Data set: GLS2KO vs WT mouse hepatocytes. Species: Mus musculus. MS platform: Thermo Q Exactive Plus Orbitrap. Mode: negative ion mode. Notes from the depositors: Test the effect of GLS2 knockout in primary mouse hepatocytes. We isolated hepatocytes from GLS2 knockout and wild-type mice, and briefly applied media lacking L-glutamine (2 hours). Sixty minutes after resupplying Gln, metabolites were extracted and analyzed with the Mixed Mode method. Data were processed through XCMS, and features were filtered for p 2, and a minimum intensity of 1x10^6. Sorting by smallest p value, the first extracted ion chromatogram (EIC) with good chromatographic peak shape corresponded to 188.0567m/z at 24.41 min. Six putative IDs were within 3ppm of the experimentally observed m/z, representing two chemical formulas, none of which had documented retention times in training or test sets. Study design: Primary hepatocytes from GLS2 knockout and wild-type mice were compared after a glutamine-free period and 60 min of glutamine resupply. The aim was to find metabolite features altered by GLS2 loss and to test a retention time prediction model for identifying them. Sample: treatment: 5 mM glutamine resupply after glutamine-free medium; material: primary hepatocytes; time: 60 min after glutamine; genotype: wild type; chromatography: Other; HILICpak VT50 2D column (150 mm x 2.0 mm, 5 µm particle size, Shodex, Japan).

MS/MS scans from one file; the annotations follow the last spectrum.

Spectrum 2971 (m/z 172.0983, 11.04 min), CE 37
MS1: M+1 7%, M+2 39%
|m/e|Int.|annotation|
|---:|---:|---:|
|131.0830|525||
|116.0719|25||
|102.0563|999|C4H8NO2- (C4H6O lost)|
|75.0089|50|C2H3O3- (C6H11N lost)|
Spectrum 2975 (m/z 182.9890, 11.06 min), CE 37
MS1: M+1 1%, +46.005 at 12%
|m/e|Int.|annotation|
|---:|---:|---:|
|141.9584|17||
|112.9859|999|C2F3O2- (CHF3 lost)|
|71.0702|18||
|68.9959|737|CF3-|
Spectrum 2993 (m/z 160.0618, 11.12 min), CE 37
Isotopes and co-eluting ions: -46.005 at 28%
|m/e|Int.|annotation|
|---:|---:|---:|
|160.0625|71|C6H10NO4- precursor|
|85.0300|72|C4H5O2- (C2H5NO2 lost)|
|77.8711|47||
|74.0251|267|C2H4NO2- (C4H6O2 lost)|
|61.9884|47||
|59.0139|999|C2H3O2-|
|57.9935|53|CNO2-|
Spectrum 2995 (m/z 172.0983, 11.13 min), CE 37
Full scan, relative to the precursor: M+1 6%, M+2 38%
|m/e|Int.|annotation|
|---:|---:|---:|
|172.0986|949|C8H14NO3- precursor|
|154.0893|29||
|136.8757|26||
|130.0878|36||
|86.0613|189|C4H8NO- (C4H6O2 lost)|
|85.0297|999|C4H5O2- (C4H9NO lost)|
|84.0821|402|C5H10N- (C3H4O3 lost)|
|61.9277|25||
|58.0296|30||
|57.0345|55|C3H5O-|
Spectrum 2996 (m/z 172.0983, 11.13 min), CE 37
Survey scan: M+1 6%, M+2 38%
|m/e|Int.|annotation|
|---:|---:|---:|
|131.0829|527||
|116.0721|27||
|102.0563|999|C4H8NO2- (C4H6O lost)|
|75.0089|37||
Spectrum 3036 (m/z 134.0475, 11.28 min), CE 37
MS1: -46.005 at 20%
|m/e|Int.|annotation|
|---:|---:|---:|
|134.0475|999|C5H4N5- precursor|
|130.9567|44||
|107.0365|330|C4H3N4- (HCN lost)|
|92.0256|71|C4H2N3- (CH2N2 lost)|
|83.1064|47||
Spectrum 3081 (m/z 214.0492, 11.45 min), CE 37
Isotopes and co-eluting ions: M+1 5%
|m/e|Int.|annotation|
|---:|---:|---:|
|214.0492|761|C5H13NO6P- precursor|
|140.0121|606|C2H7NO4P- (C3H6O2 lost)|
|101.0991|58||
|78.9593|999|O3P-|
|57.0807|61||
Spectrum 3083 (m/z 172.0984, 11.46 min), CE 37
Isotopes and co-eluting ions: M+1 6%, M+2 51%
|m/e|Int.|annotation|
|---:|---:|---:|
|131.0829|738||
|116.0722|25||
|102.0563|999|C4H8NO2- (C4H6O lost)|
|75.0089|45|C2H3O3- (C6H11N lost)|
Spectrum 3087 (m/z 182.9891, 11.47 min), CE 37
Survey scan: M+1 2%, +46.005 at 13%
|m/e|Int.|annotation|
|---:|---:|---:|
|134.0396|17||
|112.9859|999|C2F3O2- (CHF3 lost)|
|84.8650|17||
|68.9959|766|CF3-|
Spectrum 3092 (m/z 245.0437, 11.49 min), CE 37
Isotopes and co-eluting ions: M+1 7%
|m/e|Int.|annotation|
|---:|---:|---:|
|245.0441|954|C6H14O8P- precursor|
|171.0070|183|C3H8O6P- (C3H6O2 lost)|
|152.9965|663|C3H6O5P- (C3H8O3 lost)|
|143.9765|90||
|78.9592|999|O3P-|
|73.1024|134||
Spectrum 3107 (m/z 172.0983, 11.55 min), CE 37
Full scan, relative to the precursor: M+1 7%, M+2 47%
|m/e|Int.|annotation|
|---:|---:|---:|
|172.0984|999|C8H14NO3- precursor|
|130.0874|42|C6H12NO2- (C2H2O lost)|
|128.0721|28||
|86.0613|155|C4H8NO- (C4H6O2 lost)|
|85.0297|987|C4H5O2- (C4H9NO lost)|
|84.0821|363|C5H10N- (C3H4O3 lost)|
|57.0345|106|C3H5O-|
Spectrum 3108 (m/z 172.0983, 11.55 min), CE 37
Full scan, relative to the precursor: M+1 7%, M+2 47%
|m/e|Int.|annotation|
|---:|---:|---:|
|131.0830|815||
|116.0722|40||
|102.0564|999|C4H8NO2- (C4H6O lost)|
|75.0089|47|C2H3O3- (C6H11N lost)|
Spectrum 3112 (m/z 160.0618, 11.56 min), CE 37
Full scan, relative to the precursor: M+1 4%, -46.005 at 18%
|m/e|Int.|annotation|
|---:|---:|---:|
|116.1062|54||
|85.0298|124|C4H5O2- (C2H5NO2 lost)|
|74.0250|309|C2H4NO2- (C4H6O2 lost)|
|64.9851|55||
|61.0619|51||
|59.0138|999|C2H3O2-|
|57.9935|53|CNO2-|
Spectrum 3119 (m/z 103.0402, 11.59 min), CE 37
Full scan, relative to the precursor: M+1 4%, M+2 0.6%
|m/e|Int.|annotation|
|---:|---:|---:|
|103.0404|121|C4H7O3- precursor|
|78.1043|28||
|59.0138|999|C2H3O2- (C2H4O lost)|
|53.9637|39||
Spectrum 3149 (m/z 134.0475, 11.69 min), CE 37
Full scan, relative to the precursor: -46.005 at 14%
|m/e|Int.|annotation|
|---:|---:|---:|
|134.0476|999|C5H4N5- precursor|
|107.0366|319|C4H3N4- (HCN lost)|
|98.9000|43||
|92.0259|57|C4H2N3- (CH2N2 lost)|
|80.9302|49||
Spectrum 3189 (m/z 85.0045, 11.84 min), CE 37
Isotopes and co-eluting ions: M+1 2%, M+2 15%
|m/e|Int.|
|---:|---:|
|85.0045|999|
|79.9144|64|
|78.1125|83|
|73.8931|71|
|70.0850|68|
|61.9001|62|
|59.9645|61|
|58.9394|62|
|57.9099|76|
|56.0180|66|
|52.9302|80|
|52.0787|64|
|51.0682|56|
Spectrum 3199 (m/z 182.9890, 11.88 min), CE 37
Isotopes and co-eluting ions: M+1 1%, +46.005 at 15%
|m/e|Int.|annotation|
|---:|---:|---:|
|151.8388|19||
|145.9658|22||
|143.8446|20||
|112.9860|999|C2F3O2- (CHF3 lost)|
|92.8994|20||
|68.9960|754|CF3-|
|67.0992|20||
Spectrum 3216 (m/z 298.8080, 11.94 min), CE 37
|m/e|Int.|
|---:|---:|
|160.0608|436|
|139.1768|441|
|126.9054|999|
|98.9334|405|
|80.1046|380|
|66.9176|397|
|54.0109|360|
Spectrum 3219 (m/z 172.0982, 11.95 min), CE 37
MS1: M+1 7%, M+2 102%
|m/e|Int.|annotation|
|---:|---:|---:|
|172.0983|767|C8H14NO3- precursor|
|128.1082|31||
|128.0719|26||
|86.0614|158|C4H8NO- (C4H6O2 lost)|
|85.0297|999|C4H5O2- (C4H9NO lost)|
|84.0820|319|C5H10N- (C3H4O3 lost)|
|57.0345|146|C3H5O-|
Spectrum 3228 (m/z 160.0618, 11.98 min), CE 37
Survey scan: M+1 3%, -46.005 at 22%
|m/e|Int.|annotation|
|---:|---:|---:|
|88.0021|58||
|85.0299|80|C4H5O2- (C2H5NO2 lost)|
|74.0250|372|C2H4NO2- (C4H6O2 lost)|
|59.0139|999|C2H3O2-|
Spectrum 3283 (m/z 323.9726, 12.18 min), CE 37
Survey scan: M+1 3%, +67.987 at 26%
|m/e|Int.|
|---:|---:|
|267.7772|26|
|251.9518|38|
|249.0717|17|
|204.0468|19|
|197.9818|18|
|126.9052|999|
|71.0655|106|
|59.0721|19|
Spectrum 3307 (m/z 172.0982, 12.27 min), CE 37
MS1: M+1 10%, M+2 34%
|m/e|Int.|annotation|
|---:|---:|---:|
|131.0828|410||
|116.0718|32||
|102.0562|999|C4H8NO2- (C4H6O lost)|
|75.0087|46|C2H3O3- (C6H11N lost)|
Spectrum 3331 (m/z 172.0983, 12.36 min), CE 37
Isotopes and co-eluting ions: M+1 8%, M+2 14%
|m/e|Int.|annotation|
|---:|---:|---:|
|172.0986|999|C8H14NO3- precursor|
|86.0614|162|C4H8NO- (C4H6O2 lost)|
|85.0298|859|C4H5O2- (C4H9NO lost)|
|84.0820|390|C5H10N- (C3H4O3 lost)|
|57.0345|131|C3H5O-|
Spectrum 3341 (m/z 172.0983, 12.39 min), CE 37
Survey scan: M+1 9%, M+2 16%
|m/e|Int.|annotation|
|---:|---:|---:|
|131.0829|211||
|116.0721|31||
|102.0563|999|C4H8NO2- (C4H6O lost)|
|75.0089|43|C2H3O3- (C6H11N lost)|
Spectrum 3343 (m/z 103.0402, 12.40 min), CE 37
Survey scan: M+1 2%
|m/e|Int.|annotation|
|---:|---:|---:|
|103.0403|62|C4H7O3- precursor|
|96.0481|31||
|59.0138|999|C2H3O2- (C2H4O lost)|
|57.0341|29||

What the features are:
2971 (172.0983): C8H14NO3-; most likely C8H15NO3 as [M-H]-. No structure assigned. Likely class: Carboxylic acids and derivatives. Confidence 0.96.
2975 (182.9890): Composition C3HF6O2-; not identified further.
2993 (160.0618): Composition C6H10NO4-; not identified further.
2995 (172.0983): C8H14NO3-; most likely C8H15NO3 as [M-H]-. No structure assigned. Confidence 0.99.
Structure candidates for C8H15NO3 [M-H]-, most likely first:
- 0.33 CC(C)(C(=O)O)N1CCOCC1
- 0.67 other
2996 (172.0983): C8H14NO3-; most likely C8H15NO3 as [M-H]-. No structure assigned. Confidence 0.96.
3036 (134.0475): Composition C5H4N5-; not identified further.
3081 (214.0492): Composition C5H13NO6P-; not identified further. Likely class: Glycerophospholipids.
3083 (172.0984): C8H14NO3-; most likely C8H15NO3 as [M-H]-. No structure assigned. Likely class: Carboxylic acids and derivatives. Confidence 0.96.
3087 (182.9891): Composition C3HF6O2-; not identified further.
3092 (245.0437): Composition C6H14O8P-; not identified further. Confidence 1.00.
3107 (172.0983): C8H14NO3-; most likely C8H15NO3 as [M-H]-. No structure assigned.
Structure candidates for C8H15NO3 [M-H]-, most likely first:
- 0.33 CC(C)(C(=O)O)N1CCOCC1
- 0.67 other
3108 (172.0983): C8H14NO3-; most likely C8H15NO3 as [M-H]-. No structure assigned. Likely class: Carboxylic acids and derivatives.
3112 (160.0618): Composition C6H10NO4-; not identified further.
3119 (103.0402): Composition C4H7O3-; not identified further. Confidence 1.00.
3149 (134.0475): Composition C5H4N5-; not identified further.
3189 (85.0045): No confident match or formula.
3199 (182.9890): Composition C3HF6O2-; not identified further. Confidence 0.95.
3216 (298.8080): No annotation.
3219 (172.0982): C8H14NO3-; most likely C8H15NO3 as [M-H]-. No structure assigned. Confidence 0.99.
Structure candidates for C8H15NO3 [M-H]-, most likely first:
- 0.33 CC(C)(C(=O)O)N1CCOCC1
- 0.67 other
3228 (160.0618): Composition C6H10NO4-; not identified further. Confidence 1.00.
3283 (323.9726): Unassigned.
3307 (172.0982): C8H14NO3-; most likely C8H15NO3 as [M-H]-. No structure assigned. Likely class: Carboxylic acids and derivatives. Confidence 0.96.
3331 (172.0983): C8H14NO3-; most likely C8H15NO3 as [M-H]-. No structure assigned. Confidence 0.99.
Structure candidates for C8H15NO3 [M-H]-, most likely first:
- 0.33 CC(C)(C(=O)O)N1CCOCC1
- 0.67 other
3341 (172.0983): C8H14NO3-; most likely C8H15NO3 as [M-H]-. No structure assigned. Confidence 0.96.
3343 (103.0402): Composition C4H7O3-; not identified further. Confidence 1.00.
